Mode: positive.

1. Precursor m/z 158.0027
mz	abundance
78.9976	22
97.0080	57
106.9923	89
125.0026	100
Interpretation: Not annotated. It comes off at 2.2 min.

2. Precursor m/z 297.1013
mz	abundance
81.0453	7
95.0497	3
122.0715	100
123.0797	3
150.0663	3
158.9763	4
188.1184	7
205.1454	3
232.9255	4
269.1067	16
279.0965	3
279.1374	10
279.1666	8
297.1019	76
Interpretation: Composition C12H17N4O3S+; not identified further. Class: Diazines. It comes off at 1.6 min.
Peaks:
  297.1019 = C12H17N4O3S+ precursor
  269.1067 = C11H17N4O2S+ (CO lost)
  188.1184 = C11H14N3+
  122.0715 = C6H8N3+
  81.0453 = C4H5N2+

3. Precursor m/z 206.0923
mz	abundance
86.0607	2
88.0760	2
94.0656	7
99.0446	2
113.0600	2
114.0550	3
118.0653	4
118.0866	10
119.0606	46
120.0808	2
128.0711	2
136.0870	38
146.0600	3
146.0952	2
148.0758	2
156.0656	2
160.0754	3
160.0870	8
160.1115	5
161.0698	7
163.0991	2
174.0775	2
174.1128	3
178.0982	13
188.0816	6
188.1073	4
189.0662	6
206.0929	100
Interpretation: Composition C10H12N3O2+; not identified further. It comes off at 2.2 min.
Peaks:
  206.0929 = C10H12N3O2+ precursor
  189.0662 = C10H9N2O2+ (NH3 lost)
  188.0816 = C10H10N3O+ (H2O lost)
  178.0982 = C9H12N3O+ (CO lost)
  160.0870 = C9H10N3+ (CH2O2 lost)
  148.0758 = C9H10NO+ (CH2N2O lost)
  146.0600 = C9H8NO+ (CH4N2O lost)
  136.0870 = C7H10N3+ (C3H2O2 lost)
  128.0711 = C6H10NO2+ (C4H2N2 lost)
  120.0808 = C8H10N+ (C2H2N2O2 lost)
  119.0606 = C7H7N2+ (C3H5NO2 lost)
  118.0653 = C8H8N+ (C2H4N2O2 lost)
  114.0550 = C5H8NO2+ (C5H4N2 lost)
  113.0600 = C6H9O2+ (C4H3N3 lost)
  99.0446 = C5H7O2+
  94.0656 = C6H8N+

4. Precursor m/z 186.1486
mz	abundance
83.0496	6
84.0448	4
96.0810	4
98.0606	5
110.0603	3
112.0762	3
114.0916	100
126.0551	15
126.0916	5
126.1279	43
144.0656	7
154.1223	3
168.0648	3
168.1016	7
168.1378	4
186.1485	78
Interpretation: Composition C10H20NO2+; not identified further. It comes off at 2.3 min.
Peaks:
  186.1485 = C10H20NO2+ precursor
  168.1378 = C10H18NO+ (H2O lost)
  126.1279 = C8H16N+ (C2H4O2 lost)
  126.0916 = C7H12NO+ (C3H8O lost)
  114.0916 = C6H12NO+ (C4H8O lost)
  98.0606 = C5H8NO+ (C5H12O lost)
  83.0496 = C5H7O+

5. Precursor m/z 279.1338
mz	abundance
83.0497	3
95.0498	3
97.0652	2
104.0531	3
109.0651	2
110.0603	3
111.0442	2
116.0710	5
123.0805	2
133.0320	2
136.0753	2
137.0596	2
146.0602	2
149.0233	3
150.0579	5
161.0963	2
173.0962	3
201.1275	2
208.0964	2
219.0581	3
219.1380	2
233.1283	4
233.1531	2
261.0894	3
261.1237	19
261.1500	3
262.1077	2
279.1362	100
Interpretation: Not annotated. It comes off at 2.4 min.

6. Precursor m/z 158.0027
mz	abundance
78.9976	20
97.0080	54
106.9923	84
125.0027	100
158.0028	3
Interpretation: No annotation. It comes off at 2.2 min.

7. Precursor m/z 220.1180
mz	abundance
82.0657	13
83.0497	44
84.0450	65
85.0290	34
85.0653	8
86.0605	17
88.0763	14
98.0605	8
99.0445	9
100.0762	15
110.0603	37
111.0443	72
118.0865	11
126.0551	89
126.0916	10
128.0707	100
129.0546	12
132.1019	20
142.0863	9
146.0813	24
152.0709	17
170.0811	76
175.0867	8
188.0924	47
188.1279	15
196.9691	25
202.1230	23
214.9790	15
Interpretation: Ion C9H18NO5+, likely [M+H]+ of C9H17NO5; structure open. Class: Organooxygen compounds. It comes off at 1.7 min.
Peaks:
  188.0924 = C8H14NO4+ (CH4O lost)
  170.0811 = C8H12NO3+ (CH6O2 lost)
  152.0709 = C8H10NO2+ (CH8O3 lost)
  146.0813 = C6H12NO3+ (C3H6O2 lost)
  142.0863 = C7H12NO2+ (C2H6O3 lost)
  132.1019 = C6H14NO2+ (C3H4O3 lost)
  129.0546 = C6H9O3+ (C3H9NO2 lost)
  128.0707 = C6H10NO2+ (C3H8O3 lost)
  126.0916 = C7H12NO+ (C2H6O4 lost)
  126.0551 = C6H8NO2+ (C3H10O3 lost)
  118.0865 = C5H12NO2+
  111.0443 = C6H7O2+
  110.0603 = C6H8NO+
  100.0762 = C5H10NO+
  99.0445 = C5H7O2+
  98.0605 = C5H8NO+
  88.0763 = C4H10NO+
  86.0605 = C4H8NO+
  85.0653 = C5H9O+
  85.0290 = C4H5O2+
  84.0450 = C4H6NO+
  83.0497 = C5H7O+
  82.0657 = C5H8N+

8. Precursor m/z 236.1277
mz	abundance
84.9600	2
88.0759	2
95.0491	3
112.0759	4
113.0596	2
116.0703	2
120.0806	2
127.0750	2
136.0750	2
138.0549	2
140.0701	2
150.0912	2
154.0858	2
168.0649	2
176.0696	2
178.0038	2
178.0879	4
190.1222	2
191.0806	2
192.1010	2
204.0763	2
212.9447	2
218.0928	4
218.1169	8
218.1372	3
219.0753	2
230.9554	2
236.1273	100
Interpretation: Composition C13H18NO3+; not identified further. It comes off at 2.3 min.
Peaks:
  236.1273 = C13H18NO3+ precursor
  218.1169 = C13H16NO2+ (H2O lost)
  192.1010 = C11H14NO2+ (C2H4O lost)
  190.1222 = C12H16NO+ (CH2O2 lost)
  168.0649 = C8H10NO3+ (C5H8 lost)
  154.0858 = C8H12NO2+ (C5H6O lost)
  150.0912 = C9H12NO+ (C4H6O2 lost)
  140.0701 = C7H10NO2+ (C6H8O lost)
  138.0549 = C7H8NO2+ (C6H10O lost)
  136.0750 = C8H10NO+
  127.0750 = C7H11O2+
  120.0806 = C8H10N+
  116.0703 = C5H10NO2+
  113.0596 = C6H9O2+
  112.0759 = C6H10NO+
  95.0491 = C6H7O+
  88.0759 = C4H10NO+

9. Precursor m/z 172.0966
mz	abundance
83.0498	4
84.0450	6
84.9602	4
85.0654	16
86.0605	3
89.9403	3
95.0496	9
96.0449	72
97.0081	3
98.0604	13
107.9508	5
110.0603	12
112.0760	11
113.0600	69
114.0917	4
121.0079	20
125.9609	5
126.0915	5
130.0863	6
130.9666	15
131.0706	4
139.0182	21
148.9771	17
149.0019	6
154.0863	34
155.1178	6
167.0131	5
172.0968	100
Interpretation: Composition C8H14NO3+; not identified further. It comes off at 2.0 min.
Peaks:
  172.0968 = C8H14NO3+ precursor
  154.0863 = C8H12NO2+ (H2O lost)
  131.0706 = C6H11O3+ (C2H3N lost)
  130.0863 = C6H12NO2+ (C2H2O lost)
  126.0915 = C7H12NO+ (CH2O2 lost)
  114.0917 = C6H12NO+ (C2H2O2 lost)
  113.0600 = C6H9O2+ (C2H5NO lost)
  112.0760 = C6H10NO+ (C2H4O2 lost)
  110.0603 = C6H8NO+ (C2H6O2 lost)
  98.0604 = C5H8NO+ (C3H6O2 lost)
  96.0449 = C5H6NO+ (C3H8O2 lost)
  95.0496 = C6H7O+ (C2H7NO2 lost)
  85.0654 = C5H9O+ (C3H5NO2 lost)
  84.0450 = C4H6NO+ (C4H8O2 lost)
  83.0498 = C5H7O+ (C3H7NO2 lost)

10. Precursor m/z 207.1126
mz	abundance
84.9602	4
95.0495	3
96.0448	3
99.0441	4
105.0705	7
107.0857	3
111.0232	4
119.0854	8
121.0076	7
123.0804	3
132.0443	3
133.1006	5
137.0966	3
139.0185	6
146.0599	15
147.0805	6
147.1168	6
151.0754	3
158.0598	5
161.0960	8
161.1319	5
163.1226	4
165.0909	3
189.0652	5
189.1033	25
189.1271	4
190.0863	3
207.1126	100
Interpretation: Composition C11H15N2O2+; not identified further. It comes off at 2.0 min.
Peaks:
  207.1126 = C11H15N2O2+ precursor
  190.0863 = C11H12NO2+ (NH3 lost)
  189.1033 = C11H13N2O+ (H2O lost)
  165.0909 = C10H13O2+ (CH2N2 lost)
  163.1226 = C10H15N2+ (CO2 lost)
  158.0598 = C10H8NO+ (CH7NO lost)
  151.0754 = C9H11O2+ (C2H4N2 lost)
  147.0805 = C10H11O+ (CH4N2O lost)
  146.0599 = C9H8NO+ (C2H7NO lost)
  137.0966 = C9H13O+ (C2H2N2O lost)
  132.0443 = C8H6NO+ (C3H9NO lost)
  119.0854 = C9H11+ (C2H4N2O2 lost)
  107.0857 = C8H11+
  105.0705 = C8H9+
  99.0441 = C5H7O2+
  96.0448 = C5H6NO+
  95.0495 = C6H7O+

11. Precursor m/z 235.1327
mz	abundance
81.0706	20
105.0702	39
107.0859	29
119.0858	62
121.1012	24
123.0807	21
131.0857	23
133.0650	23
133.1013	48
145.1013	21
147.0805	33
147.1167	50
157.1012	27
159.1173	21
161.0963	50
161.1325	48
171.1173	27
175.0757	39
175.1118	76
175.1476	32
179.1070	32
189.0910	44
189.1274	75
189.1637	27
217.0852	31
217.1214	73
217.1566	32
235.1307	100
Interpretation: Level 3: related to the [M+H]+ ion of Eremofortin B, CC(C)=C1CC2(C)C(=CC1=O)C1OC1C(O)C2C, with -CH2 (-14.0157 Da). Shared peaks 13, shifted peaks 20. That gives C14H18O3 ([M+H]+). The scaffold is a hypothesis. It comes off at 0.6 min.
Peaks:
  235.1307 = C14H19O3+ precursor
  217.1214 = C14H17O2+ (H2O lost)
  189.1274 = C13H17O+ (CH2O2 lost)
  189.0910 = C12H13O2+ (C2H6O lost)
  179.1070 = C11H15O2+ (C3H4O lost)
  175.1118 = C12H15O+ (C2H4O2 lost)
  175.0757 = C11H11O2+ (C3H8O lost)
  171.1173 = C13H15+ (CH2O2 + H2O lost)
  161.1325 = C12H17+ (C2H2O3 lost)
  157.1012 = C12H13+ (C2H6O3 lost)
  147.1167 = C11H15+ (C3H4O3 lost)
  147.0805 = C10H11O+ (C4H8O2 lost)
  133.0650 = C9H9O+
  131.0857 = C10H11+
  119.0858 = C9H11+
  107.0859 = C8H11+
  105.0702 = C8H9+
  81.0706 = C6H9+

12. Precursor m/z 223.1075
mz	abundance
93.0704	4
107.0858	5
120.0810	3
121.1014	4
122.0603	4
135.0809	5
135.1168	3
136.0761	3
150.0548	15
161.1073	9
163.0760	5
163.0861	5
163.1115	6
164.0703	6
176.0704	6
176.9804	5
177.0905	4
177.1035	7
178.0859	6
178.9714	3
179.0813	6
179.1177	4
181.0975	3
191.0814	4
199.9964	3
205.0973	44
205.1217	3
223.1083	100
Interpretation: Ion C11H15N2O3+, likely [M+H]+ of C11H14N2O3; structure open. It comes off at 2.3 min.
Peaks:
  223.1083 = C11H15N2O3+ precursor
  205.0973 = C11H13N2O2+ (H2O lost)
  191.0814 = C10H11N2O2+ (CH4O lost)
  181.0975 = C9H13N2O2+ (C2H2O lost)
  179.1177 = C10H15N2O+ (CO2 lost)
  179.0813 = C9H11N2O2+ (C2H4O lost)
  178.0859 = C10H12NO2+ (CH3NO lost)
  176.0704 = C10H10NO2+ (CH5NO lost)
  164.0703 = C9H10NO2+ (C2H5NO lost)
  163.0861 = C9H11N2O+ (C2H4O2 lost)
  163.0760 = C10H11O2+ (CH4N2O lost)
  150.0548 = C8H8NO2+ (C3H7NO lost)
  136.0761 = C8H10NO+ (C3H5NO2 lost)
  135.1168 = C10H15+ (CN2O3 lost)
  122.0603 = C7H8NO+
  120.0810 = C8H10N+
  107.0858 = C8H11+
  93.0704 = C7H9+

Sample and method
Source given for the study: environmental samples
MS platform: Q Exactive
Preparation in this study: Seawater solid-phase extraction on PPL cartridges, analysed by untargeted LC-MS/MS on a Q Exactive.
Extract: PPL solid-phase extraction
Material: coastal sea water DOM
Project: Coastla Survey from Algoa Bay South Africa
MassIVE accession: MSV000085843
